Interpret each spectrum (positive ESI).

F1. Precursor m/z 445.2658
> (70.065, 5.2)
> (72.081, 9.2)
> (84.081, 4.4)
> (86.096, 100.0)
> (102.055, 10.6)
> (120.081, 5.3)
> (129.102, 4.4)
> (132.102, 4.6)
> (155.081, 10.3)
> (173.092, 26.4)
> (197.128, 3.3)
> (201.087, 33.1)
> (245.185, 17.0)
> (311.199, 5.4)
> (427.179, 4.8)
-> Likely formula C20H36N4O7 ([M+H]+, ion C20H37N4O7+). Likely class: Polypeptides. Estimated probability 0.97. It comes off at 2.9 min.
Peaks:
- 70.065 = C4H8N+
- 72.081 = C4H10N+
- 84.081 = C5H10N+
- 86.096 = C5H12N+
- 102.055 = C4H8NO2+
- 120.081 = C8H10N+
- 129.102 = C6H13N2O+
- 132.102 = C6H14NO2+
- 155.081 = C7H11N2O2+
- 173.092 = C7H13N2O3+
- 201.087 = C8H13N2O4+
- 245.185 = C12H25N2O3+

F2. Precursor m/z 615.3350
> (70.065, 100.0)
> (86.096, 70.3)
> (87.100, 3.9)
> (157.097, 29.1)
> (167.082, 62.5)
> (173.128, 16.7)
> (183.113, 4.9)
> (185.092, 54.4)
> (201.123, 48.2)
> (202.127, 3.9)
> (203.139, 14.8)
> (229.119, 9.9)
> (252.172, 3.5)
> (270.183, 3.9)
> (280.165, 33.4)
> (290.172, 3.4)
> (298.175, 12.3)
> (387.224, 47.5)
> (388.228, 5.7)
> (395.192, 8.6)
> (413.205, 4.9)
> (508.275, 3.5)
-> Likely formula C27H46N6O10 ([M+H]+, ion C27H47N6O10+). Likely class: Polypeptides. Estimated probability 1.00. It comes off at 3.0 min.
Peaks:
- 70.065 = C4H8N+
- 86.096 = C5H12N+
- 157.097 = C7H13N2O2+
- 167.082 = C8H11N2O2+
- 173.128 = C8H17N2O2+
- 183.113 = C9H15N2O2+
- 185.092 = C8H13N2O3+
- 201.123 = C9H17N2O3+
- 203.139 = C9H19N2O3+
- 280.165 = C14H22N3O3+
- 298.175 = C14H24N3O4+

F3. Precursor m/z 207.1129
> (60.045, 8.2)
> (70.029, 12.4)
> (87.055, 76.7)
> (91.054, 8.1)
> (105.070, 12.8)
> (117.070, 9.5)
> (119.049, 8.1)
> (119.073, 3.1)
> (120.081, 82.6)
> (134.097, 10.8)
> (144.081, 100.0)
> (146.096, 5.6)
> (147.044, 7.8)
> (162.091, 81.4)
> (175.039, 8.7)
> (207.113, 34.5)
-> Composition C11H15N2O2+; not identified further. Possibly formed in the source. Estimated probability 0.99. It comes off at 3.0 min.
Peaks:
- 60.045 = C2H6NO+ loss of C9H9NO
- 70.029 = C3H4NO+ loss of C8H11NO
- 87.055 = C3H7N2O+ loss of C8H8O
- 91.054 = C7H7+ loss of C4H8N2O2
- 105.070 = C8H9+ loss of C3H6N2O2
- 117.070 = C9H9+ loss of C2H6N2O2
- 119.049 = C8H7O+ loss of C3H8N2O
- 120.081 = C8H10N+ loss of C3H5NO2
- 134.097 = C9H12N+ loss of C2H3NO2
- 144.081 = C10H10N+ loss of CH5NO2
- 146.096 = C10H12N+ loss of CH3NO2
- 147.044 = C9H7O2+ loss of C2H8N2
- 162.091 = C10H12NO+ loss of CH3NO
- 207.113 = C11H15N2O2+ precursor

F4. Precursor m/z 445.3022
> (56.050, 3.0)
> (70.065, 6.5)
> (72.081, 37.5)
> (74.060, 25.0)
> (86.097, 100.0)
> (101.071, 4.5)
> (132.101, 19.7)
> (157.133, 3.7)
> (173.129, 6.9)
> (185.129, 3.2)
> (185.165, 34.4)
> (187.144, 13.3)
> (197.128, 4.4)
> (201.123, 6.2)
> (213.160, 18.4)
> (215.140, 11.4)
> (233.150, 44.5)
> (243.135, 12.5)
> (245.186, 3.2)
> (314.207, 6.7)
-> Likely formula C21H40N4O6 ([M+H]+, ion C21H41N4O6+). Estimated probability 0.99. It comes off at 3.0 min.
Peaks:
- 70.065 = C4H8N+
- 72.081 = C4H10N+
- 74.060 = C3H8NO+
- 86.097 = C5H12N+
- 101.071 = C4H9N2O+
- 132.101 = C6H14NO2+
- 173.129 = C8H17N2O2+
- 185.165 = C10H21N2O+
- 187.144 = C9H19N2O2+
- 197.128 = C10H17N2O2+
- 201.123 = C9H17N2O3+
- 213.160 = C11H21N2O2+
- 215.140 = C10H19N2O3+
- 233.150 = C10H21N2O4+
- 314.207 = C15H28N3O4+ loss of C6H13NO2

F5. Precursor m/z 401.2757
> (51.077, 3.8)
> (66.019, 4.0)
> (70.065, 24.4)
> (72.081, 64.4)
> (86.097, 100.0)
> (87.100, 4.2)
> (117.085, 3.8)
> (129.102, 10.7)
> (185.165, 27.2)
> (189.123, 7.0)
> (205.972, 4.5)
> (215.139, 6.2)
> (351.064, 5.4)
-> Likely formula C19H36N4O5 ([M+H]+, ion C19H37N4O5+). Likely class: Polypeptides. Estimated probability 0.96. It comes off at 3.0 min.
Peaks:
- 70.065 = C4H8N+
- 72.081 = C4H10N+
- 86.097 = C5H12N+
- 129.102 = C6H13N2O+
- 185.165 = C10H21N2O+
- 189.123 = C8H17N2O3+
- 215.139 = C10H19N2O3+ loss of C9H18N2O2

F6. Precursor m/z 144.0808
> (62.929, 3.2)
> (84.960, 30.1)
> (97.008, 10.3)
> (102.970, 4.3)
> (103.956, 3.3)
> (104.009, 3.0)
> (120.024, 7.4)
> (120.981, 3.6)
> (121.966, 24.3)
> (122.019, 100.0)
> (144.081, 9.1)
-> Not annotated. It comes off at 3.0 min.

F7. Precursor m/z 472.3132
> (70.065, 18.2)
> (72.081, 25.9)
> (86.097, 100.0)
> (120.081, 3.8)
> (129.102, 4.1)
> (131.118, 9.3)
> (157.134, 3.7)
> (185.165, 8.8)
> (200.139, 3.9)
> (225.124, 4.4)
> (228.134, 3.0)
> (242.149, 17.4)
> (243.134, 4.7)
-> Composition C22H42N5O6+; not identified further. Estimated probability 0.91. It comes off at 3.0 min.
Peaks:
- 70.065 = C4H8N+
- 72.081 = C4H10N+
- 86.097 = C5H12N+
- 129.102 = C6H13N2O+
- 131.118 = C6H15N2O+
- 185.165 = C10H21N2O+
- 225.124 = C11H17N2O3+
- 242.149 = C11H20N3O3+
- 243.134 = C11H19N2O4+

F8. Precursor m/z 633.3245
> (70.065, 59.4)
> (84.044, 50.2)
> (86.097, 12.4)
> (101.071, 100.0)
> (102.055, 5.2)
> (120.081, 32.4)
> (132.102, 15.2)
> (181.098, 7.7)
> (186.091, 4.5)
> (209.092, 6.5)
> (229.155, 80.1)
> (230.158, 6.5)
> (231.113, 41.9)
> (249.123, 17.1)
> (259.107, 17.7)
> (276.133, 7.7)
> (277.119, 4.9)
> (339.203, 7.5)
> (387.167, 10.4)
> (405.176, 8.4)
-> Likely formula C30H44N6O9 ([M+H]+, ion C30H45N6O9+). Likely class: Polypeptides. Estimated probability 0.98. It comes off at 3.0 min.
Peaks:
- 70.065 = C4H8N+
- 84.044 = C4H6NO+
- 86.097 = C5H12N+
- 101.071 = C4H9N2O+
- 102.055 = C4H8NO2+
- 120.081 = C8H10N+
- 132.102 = C6H14NO2+
- 181.098 = C9H13N2O2+
- 186.091 = C12H12NO+
- 209.092 = C10H13N2O3+
- 229.155 = C11H21N2O3+
- 231.113 = C13H15N2O2+
- 249.123 = C13H17N2O3+
- 259.107 = C14H15N2O3+
- 405.176 = C19H25N4O6+

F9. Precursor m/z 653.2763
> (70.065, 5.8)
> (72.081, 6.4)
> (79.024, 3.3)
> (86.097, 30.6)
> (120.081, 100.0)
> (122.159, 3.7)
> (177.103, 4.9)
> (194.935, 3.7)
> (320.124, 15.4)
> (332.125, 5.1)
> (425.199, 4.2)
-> Likely formula C28H40N6O12 ([M+H]+, ion C28H41N6O12+). Estimated probability 0.95. It comes off at 3.0 min.
Peaks:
- 70.065 = C4H8N+
- 72.081 = C4H10N+
- 86.097 = C5H12N+
- 120.081 = C8H10N+
- 177.103 = C10H13N2O+
- 320.124 = C15H18N3O5+
- 332.125 = C16H18N3O5+

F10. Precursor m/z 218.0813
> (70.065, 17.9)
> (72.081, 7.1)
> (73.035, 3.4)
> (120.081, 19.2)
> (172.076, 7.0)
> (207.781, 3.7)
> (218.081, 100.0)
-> Likely formula C12H11NO3 ([M+H]+, ion C12H12NO3+). Estimated probability 0.72. It comes off at 3.1 min.
Peaks:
- 70.065 = C4H8N+ loss of C8H4O3
- 120.081 = C8H10N+ loss of C4H2O3
- 172.076 = C11H10NO+ loss of CH2O2
- 218.081 = C12H12NO3+ precursor

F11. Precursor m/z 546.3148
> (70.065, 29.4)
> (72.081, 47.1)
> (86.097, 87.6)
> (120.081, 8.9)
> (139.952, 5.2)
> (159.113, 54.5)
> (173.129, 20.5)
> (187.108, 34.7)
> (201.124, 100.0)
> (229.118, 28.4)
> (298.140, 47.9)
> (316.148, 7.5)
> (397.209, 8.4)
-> Likely formula C24H43N5O9 ([M+H]+, ion C24H44N5O9+). Estimated probability 0.99. It comes off at 3.1 min.
Peaks:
- 70.065 = C4H8N+
- 72.081 = C4H10N+
- 86.097 = C5H12N+
- 120.081 = C8H10N+
- 159.113 = C7H15N2O2+
- 173.129 = C8H17N2O2+
- 187.108 = C8H15N2O3+
- 201.124 = C9H17N2O3+
- 229.118 = C10H17N2O4+
- 298.140 = C13H20N3O5+
- 397.209 = C18H29N4O6+ loss of C6H15NO3

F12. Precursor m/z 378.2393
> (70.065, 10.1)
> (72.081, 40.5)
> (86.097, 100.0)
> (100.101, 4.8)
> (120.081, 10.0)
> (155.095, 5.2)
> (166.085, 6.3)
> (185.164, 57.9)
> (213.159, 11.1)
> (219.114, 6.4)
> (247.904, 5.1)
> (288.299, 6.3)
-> Likely formula C20H31N3O4 ([M+H]+, ion C20H32N3O4+). Likely class: Polypeptides. Estimated probability 0.98. It comes off at 3.1 min.
Candidates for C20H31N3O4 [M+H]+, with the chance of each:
- Ile-Val-Phe, CCC(C)C(N)C(=O)NC(C(=O)NC(Cc1ccccc1)C(=O)O)C(C)C (0.44)
- Leu-Val-Phe, CC(C)CC(N)C(=O)NC(C(=O)NC(Cc1ccccc1)C(=O)O)C(C)C (0.04)
- Val-Ile-Phe, CCC(C)C(NC(=O)C(N)C(C)C)C(=O)NC(Cc1ccccc1)C(=O)O (0.03)
- not listed (0.49)
Peaks:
- 70.065 = C4H8N+
- 72.081 = C4H10N+
- 86.097 = C5H12N+
- 120.081 = C8H10N+
- 185.164 = C10H21N2O+ loss of C10H11NO3
- 213.159 = C11H21N2O2+ loss of C9H11NO2

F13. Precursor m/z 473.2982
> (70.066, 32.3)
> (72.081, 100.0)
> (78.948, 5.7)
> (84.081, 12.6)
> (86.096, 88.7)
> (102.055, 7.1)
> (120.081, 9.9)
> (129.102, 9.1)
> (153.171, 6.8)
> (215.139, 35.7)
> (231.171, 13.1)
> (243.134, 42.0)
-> Composition C22H41N4O7+; not identified further. Estimated probability 0.96. It comes off at 3.1 min.
Peaks:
- 70.066 = C4H8N+
- 72.081 = C4H10N+
- 84.081 = C5H10N+
- 86.096 = C5H12N+
- 102.055 = C4H8NO2+
- 120.081 = C8H10N+
- 129.102 = C6H13N2O+
- 215.139 = C10H19N2O3+
- 231.171 = C11H23N2O3+
- 243.134 = C11H19N2O4+

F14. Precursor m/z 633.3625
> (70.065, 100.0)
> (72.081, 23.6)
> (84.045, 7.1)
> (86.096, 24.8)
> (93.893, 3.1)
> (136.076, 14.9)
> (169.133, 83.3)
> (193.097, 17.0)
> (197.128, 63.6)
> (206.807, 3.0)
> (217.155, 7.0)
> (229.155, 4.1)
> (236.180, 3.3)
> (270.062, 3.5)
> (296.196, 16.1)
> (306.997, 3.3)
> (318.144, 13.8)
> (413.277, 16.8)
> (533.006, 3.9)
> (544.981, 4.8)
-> Likely formula C31H48N6O8 ([M+H]+, ion C31H49N6O8+). Likely class: Polypeptides. Estimated probability 0.93. It comes off at 3.1 min.
Candidates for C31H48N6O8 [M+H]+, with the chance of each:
- CC(C)C(NC(=O)C(NC(=O)C(NC(=O)C1CCCN1C(=O)C(Cc1ccc(O)cc1)NC(=O)CN)C(C)C)C(C)C)C(=O)O (in silico) (0.22)
- not listed (0.78)
Peaks:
- 70.065 = C4H8N+
- 72.081 = C4H10N+
- 84.045 = C4H6NO+
- 86.096 = C5H12N+
- 136.076 = C8H10NO+
- 169.133 = C9H17N2O+
- 193.097 = C10H13N2O2+
- 197.128 = C10H17N2O2+
- 217.155 = C10H21N2O3+
- 229.155 = C11H21N2O3+
- 296.196 = C15H26N3O3+
- 318.144 = C16H20N3O4+
- 413.277 = C20H37N4O5+

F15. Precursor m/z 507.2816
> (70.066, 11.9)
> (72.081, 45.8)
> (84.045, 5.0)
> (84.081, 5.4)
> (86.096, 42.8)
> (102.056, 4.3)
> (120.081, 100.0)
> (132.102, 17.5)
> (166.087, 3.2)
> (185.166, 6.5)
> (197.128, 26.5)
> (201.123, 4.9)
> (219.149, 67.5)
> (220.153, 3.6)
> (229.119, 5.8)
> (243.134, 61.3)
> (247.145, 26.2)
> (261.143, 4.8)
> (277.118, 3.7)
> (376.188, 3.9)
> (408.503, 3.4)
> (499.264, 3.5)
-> Likely formula C25H38N4O7 ([M+H]+, ion C25H39N4O7+). Estimated probability 0.97. It comes off at 3.2 min.
Peaks:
- 70.066 = C4H8N+
- 72.081 = C4H10N+
- 84.045 = C4H6NO+
- 84.081 = C5H10N+
- 86.096 = C5H12N+
- 102.056 = C4H8NO2+
- 120.081 = C8H10N+
- 132.102 = C6H14NO2+
- 185.166 = C10H21N2O+
- 197.128 = C10H17N2O2+
- 201.123 = C9H17N2O3+
- 219.149 = C13H19N2O+
- 229.119 = C10H17N2O4+
- 243.134 = C11H19N2O4+
- 247.145 = C14H19N2O2+

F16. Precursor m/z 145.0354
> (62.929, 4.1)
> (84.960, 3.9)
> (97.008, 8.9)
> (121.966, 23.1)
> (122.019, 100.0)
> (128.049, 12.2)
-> Unassigned. It comes off at 3.2 min.

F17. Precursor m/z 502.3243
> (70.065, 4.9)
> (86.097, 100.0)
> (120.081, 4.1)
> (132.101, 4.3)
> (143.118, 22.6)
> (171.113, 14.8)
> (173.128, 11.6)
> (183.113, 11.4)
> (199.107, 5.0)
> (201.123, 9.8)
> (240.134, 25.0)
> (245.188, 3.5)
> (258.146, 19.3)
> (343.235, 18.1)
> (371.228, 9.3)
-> Likely formula C23H43N5O7 ([M+H]+, ion C23H44N5O7+). Estimated probability 0.95. It comes off at 3.2 min.
Peaks:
- 70.065 = C4H8N+
- 86.097 = C5H12N+
- 120.081 = C8H10N+
- 132.101 = C6H14NO2+
- 143.118 = C7H15N2O+
- 171.113 = C8H15N2O2+
- 173.128 = C8H17N2O2+
- 183.113 = C9H15N2O2+
- 199.107 = C9H15N2O3+
- 201.123 = C9H17N2O3+
- 240.134 = C11H18N3O3+
- 258.146 = C11H20N3O4+
- 343.235 = C16H31N4O4+ loss of C7H13NO3
- 371.228 = C17H31N4O5+ loss of C6H13NO2

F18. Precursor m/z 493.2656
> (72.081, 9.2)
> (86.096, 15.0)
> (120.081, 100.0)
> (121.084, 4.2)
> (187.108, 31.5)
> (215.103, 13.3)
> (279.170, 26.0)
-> Likely formula C24H36N4O7 ([M+H]+, ion C24H37N4O7+). Likely class: Polypeptides. Estimated probability 1.00. It comes off at 3.3 min.
Peaks:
- 72.081 = C4H10N+
- 86.096 = C5H12N+
- 120.081 = C8H10N+
- 187.108 = C8H15N2O3+
- 215.103 = C9H15N2O4+
- 279.170 = C15H23N2O3+

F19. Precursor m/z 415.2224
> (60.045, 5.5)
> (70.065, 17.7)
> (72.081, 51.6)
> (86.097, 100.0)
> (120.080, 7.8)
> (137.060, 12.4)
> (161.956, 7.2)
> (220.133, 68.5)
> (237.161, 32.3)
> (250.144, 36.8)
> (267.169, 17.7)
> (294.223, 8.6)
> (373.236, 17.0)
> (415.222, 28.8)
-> Likely formula C23H30N2O5 ([M+H]+, ion C23H31N2O5+). Likely class: Phenols. Estimated probability 0.93. It comes off at 3.3 min.
Candidates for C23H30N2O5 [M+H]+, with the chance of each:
- COc1cc(CCC(=O)NCCCCNC(=O)CCc2ccc(O)cc2)ccc1O (in silico) (0.21)
- not listed (0.79)
Peaks:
- 60.045 = C2H6NO+
- 70.065 = C4H8N+
- 72.081 = C4H10N+
- 86.097 = C5H12N+
- 120.080 = C8H10N+
- 137.060 = C8H9O2+
- 220.133 = C13H18NO2+ loss of C10H13NO3
- 237.161 = C13H21N2O2+ loss of C10H10O3
- 250.144 = C14H20NO3+ loss of C9H11NO2
- 267.169 = C14H23N2O3+ loss of C9H8O2
- 415.222 = C23H31N2O5+ precursor

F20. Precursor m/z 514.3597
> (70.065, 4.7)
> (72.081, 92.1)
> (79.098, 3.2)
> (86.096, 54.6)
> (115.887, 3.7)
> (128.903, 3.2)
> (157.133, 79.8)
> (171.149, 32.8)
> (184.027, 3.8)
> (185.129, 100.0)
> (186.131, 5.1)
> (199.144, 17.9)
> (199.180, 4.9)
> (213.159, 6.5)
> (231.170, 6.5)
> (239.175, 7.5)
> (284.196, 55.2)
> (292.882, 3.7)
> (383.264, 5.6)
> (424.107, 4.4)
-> Likely formula C25H47N5O6 ([M+H]+, ion C25H48N5O6+). Estimated probability 0.99. It comes off at 3.4 min.
Peaks:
- 70.065 = C4H8N+
- 72.081 = C4H10N+
- 86.096 = C5H12N+
- 157.133 = C8H17N2O+
- 171.149 = C9H19N2O+
- 185.129 = C9H17N2O2+
- 199.144 = C10H19N2O2+
- 199.180 = C11H23N2O+
- 213.159 = C11H21N2O2+
- 231.170 = C11H23N2O3+
- 239.175 = C13H23N2O2+
- 284.196 = C14H26N3O3+
- 383.264 = C19H35N4O4+ loss of C6H13NO2

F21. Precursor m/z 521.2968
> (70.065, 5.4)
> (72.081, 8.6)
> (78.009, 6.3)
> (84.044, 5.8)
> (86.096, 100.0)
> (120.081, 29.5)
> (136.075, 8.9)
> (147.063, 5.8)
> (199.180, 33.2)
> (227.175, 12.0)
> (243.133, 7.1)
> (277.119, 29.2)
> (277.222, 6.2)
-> Composition C26H41N4O7+; not identified further. Estimated probability 1.00. It comes off at 3.4 min.
Peaks:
- 70.065 = C4H8N+
- 72.081 = C4H10N+
- 78.009 = C3N3+
- 84.044 = C4H6NO+
- 86.096 = C5H12N+
- 120.081 = C8H10N+
- 136.075 = C8H10NO+
- 199.180 = C11H23N2O+
- 227.175 = C12H23N2O2+
- 243.133 = C11H19N2O4+
- 277.119 = C14H17N2O4+

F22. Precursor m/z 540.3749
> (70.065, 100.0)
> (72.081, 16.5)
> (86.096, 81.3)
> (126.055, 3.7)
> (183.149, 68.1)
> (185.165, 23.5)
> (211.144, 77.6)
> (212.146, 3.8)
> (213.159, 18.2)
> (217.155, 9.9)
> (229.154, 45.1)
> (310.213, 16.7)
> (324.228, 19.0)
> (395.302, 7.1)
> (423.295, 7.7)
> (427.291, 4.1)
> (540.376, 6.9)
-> Likely formula C27H49N5O6 ([M+H]+, ion C27H50N5O6+). Estimated probability 0.92. It comes off at 3.4 min.
Peaks:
- 70.065 = C4H8N+
- 72.081 = C4H10N+
- 86.096 = C5H12N+
- 183.149 = C10H19N2O+
- 185.165 = C10H21N2O+
- 211.144 = C11H19N2O2+
- 213.159 = C11H21N2O2+
- 217.155 = C10H21N2O3+
- 229.154 = C11H21N2O3+
- 310.213 = C16H28N3O3+
- 324.228 = C17H30N3O3+
- 395.302 = C21H39N4O3+ loss of C6H11NO3
- 423.295 = C22H39N4O4+ loss of C5H11NO2
- 427.291 = C21H39N4O5+ loss of C6H11NO
- 540.376 = C27H50N5O6+ precursor

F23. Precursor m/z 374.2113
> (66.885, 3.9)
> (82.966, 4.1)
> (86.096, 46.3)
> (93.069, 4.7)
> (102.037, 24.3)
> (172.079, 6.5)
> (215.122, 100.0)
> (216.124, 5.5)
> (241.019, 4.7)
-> Unassigned. It comes off at 3.5 min.

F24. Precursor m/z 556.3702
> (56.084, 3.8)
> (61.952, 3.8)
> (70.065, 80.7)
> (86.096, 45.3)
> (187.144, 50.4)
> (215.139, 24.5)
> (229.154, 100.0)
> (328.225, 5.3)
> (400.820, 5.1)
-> Likely formula C27H49N5O7 ([M+H]+, ion C27H50N5O7+). Likely class: Polypeptides. Estimated probability 0.98. It comes off at 3.5 min.
Peaks:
- 70.065 = C4H8N+
- 86.096 = C5H12N+
- 187.144 = C9H19N2O2+
- 215.139 = C10H19N2O3+
- 229.154 = C11H21N2O3+

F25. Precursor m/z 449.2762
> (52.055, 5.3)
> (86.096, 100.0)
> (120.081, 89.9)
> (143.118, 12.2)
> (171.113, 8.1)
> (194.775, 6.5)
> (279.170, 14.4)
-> Likely formula C23H36N4O5 ([M+H]+, ion C23H37N4O5+). Likely class: Polypeptides. Estimated probability 0.98. It comes off at 3.6 min.
Peaks:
- 86.096 = C5H12N+
- 120.081 = C8H10N+
- 143.118 = C7H15N2O+
- 171.113 = C8H15N2O2+
- 279.170 = C15H23N2O3+ loss of C8H14N2O2

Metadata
Organism: Rattus
MS platform: Q Exactive
Preparation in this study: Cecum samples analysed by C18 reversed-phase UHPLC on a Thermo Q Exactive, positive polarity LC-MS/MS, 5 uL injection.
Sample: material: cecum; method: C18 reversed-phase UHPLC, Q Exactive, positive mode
Data set: SEED - Rat Cecum
